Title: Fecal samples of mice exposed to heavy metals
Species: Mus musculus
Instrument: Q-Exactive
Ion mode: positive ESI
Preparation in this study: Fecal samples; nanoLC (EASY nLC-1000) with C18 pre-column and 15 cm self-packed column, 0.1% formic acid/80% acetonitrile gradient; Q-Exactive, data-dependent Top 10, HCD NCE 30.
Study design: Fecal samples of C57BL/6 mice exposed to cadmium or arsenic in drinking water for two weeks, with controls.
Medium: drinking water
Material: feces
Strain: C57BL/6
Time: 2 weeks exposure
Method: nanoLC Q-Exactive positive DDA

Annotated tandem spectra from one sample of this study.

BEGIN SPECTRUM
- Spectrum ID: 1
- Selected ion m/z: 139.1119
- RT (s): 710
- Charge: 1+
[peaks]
x=55.055 int=24 ann=C4H7+ loss of C5H8O
x=69.071 int=100 ann=C5H9+ loss of C4H6O
x=79.055 int=20 ann=C6H7+ loss of C3H8O
x=81.071 int=25 ann=C6H9+ loss of C3H6O
x=83.050 int=31 ann=C5H7O+ loss of C4H8
x=93.071 int=64 ann=C7H9+ loss of C2H6O
x=95.050 int=40 ann=C6H7O+ loss of C3H8
x=95.086 int=38 ann=C7H11+ loss of C2H4O
x=97.029 int=15
x=97.065 int=35 ann=C6H9O+ loss of C3H6
x=121.029 int=24
x=121.065 int=23
x=121.102 int=45 ann=C9H13+ loss of H2O
x=139.112 int=83 ann=C9H15O+ (precursor)
END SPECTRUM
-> Composition C9H15O+; not identified further.

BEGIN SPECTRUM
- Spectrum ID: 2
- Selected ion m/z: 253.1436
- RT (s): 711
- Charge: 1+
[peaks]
x=97.065 int=25 ann=C6H9O+
x=105.070 int=24 ann=C8H9+
x=107.086 int=29 ann=C8H11+
x=123.081 int=27 ann=C8H11O+
x=123.117 int=27 ann=C9H15+
x=125.060 int=62 ann=C7H9O2+
x=147.117 int=97 ann=C11H15+
x=165.128 int=100 ann=C11H17O+ loss of C3H4O3
x=175.112 int=29 ann=C12H15O+ loss of C2H6O3
x=189.128 int=25 ann=C13H17O+ loss of CH2O2 + H2O
x=193.123 int=30 ann=C12H17O2+ loss of C2H4O2
x=195.102 int=24 ann=C11H15O3+ loss of C3H6O
x=217.123 int=26 ann=C14H17O2+ loss of 2 H2O
x=235.133 int=34 ann=C14H19O3+ loss of H2O
END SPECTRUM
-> Composition C14H21O4+; not identified further.

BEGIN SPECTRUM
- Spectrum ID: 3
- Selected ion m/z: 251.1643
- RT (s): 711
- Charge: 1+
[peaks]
x=71.050 int=61 ann=C4H7O+
x=81.071 int=38 ann=C6H9+
x=95.086 int=43 ann=C7H11+
x=105.070 int=37 ann=C8H9+
x=109.102 int=39 ann=C8H13+
x=119.086 int=58 ann=C9H11+
x=131.086 int=46 ann=C10H11+
x=145.101 int=42 ann=C11H13+
x=147.081 int=39 ann=C10H11O+
x=187.149 int=50 ann=C14H19+ loss of CH2O2 + H2O
x=205.159 int=100 ann=C14H21O+ loss of CH2O2
x=233.081 int=50
x=233.154 int=69 ann=C15H21O2+ loss of H2O
x=251.164 int=39 ann=C15H23O3+ (precursor)
END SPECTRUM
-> Composition C15H23O3+; not identified further.

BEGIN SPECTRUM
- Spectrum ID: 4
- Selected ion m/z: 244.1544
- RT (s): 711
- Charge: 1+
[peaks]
x=69.071 int=19 ann=C5H9+
x=76.040 int=54 ann=C2H6NO2+
x=81.071 int=17 ann=C6H9+
x=107.086 int=26 ann=C8H11+
x=109.102 int=77 ann=C8H13+
x=121.102 int=18 ann=C9H13+
x=123.081 int=23 ann=C8H11O+
x=123.117 int=56 ann=C9H15+
x=151.112 int=16 ann=C10H15O+ loss of C2H7NO3
x=158.081 int=17 ann=C7H12NO3+ loss of C5H10O
x=167.107 int=13 ann=C10H15O2+ loss of C2H7NO2
x=169.086 int=100 ann=C9H13O3+ loss of C3H9NO
x=191.107 int=21 ann=C12H15O2+ loss of 2 H2O + NH3
x=226.144 int=15 ann=C12H20NO3+ loss of H2O
END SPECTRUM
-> Composition C12H22NO4+; not identified further. Class: Carboxylic acids and derivatives.

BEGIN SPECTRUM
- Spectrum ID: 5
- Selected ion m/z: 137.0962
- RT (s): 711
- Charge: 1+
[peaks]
x=67.055 int=41 ann=C5H7+ loss of C4H6O
x=79.055 int=15 ann=C6H7+ loss of C3H6O
x=81.071 int=100 ann=C6H9+ loss of C3H4O
x=90.948 int=14
x=91.055 int=47 ann=C7H7+ loss of C2H6O
x=93.071 int=79 ann=C7H9+ loss of C2H4O
x=95.050 int=23 ann=C6H7O+ loss of C3H6
x=95.086 int=92 ann=C7H11+ loss of C2H2O
x=109.065 int=46 ann=C7H9O+ loss of C2H4
x=109.102 int=39 ann=C8H13+ loss of CO
x=119.050 int=15
x=119.086 int=11 ann=C9H11+ loss of H2O
x=122.036 int=14
x=137.096 int=76 ann=C9H13O+ (precursor)
END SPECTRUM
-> Composition C9H13O+; not identified further.
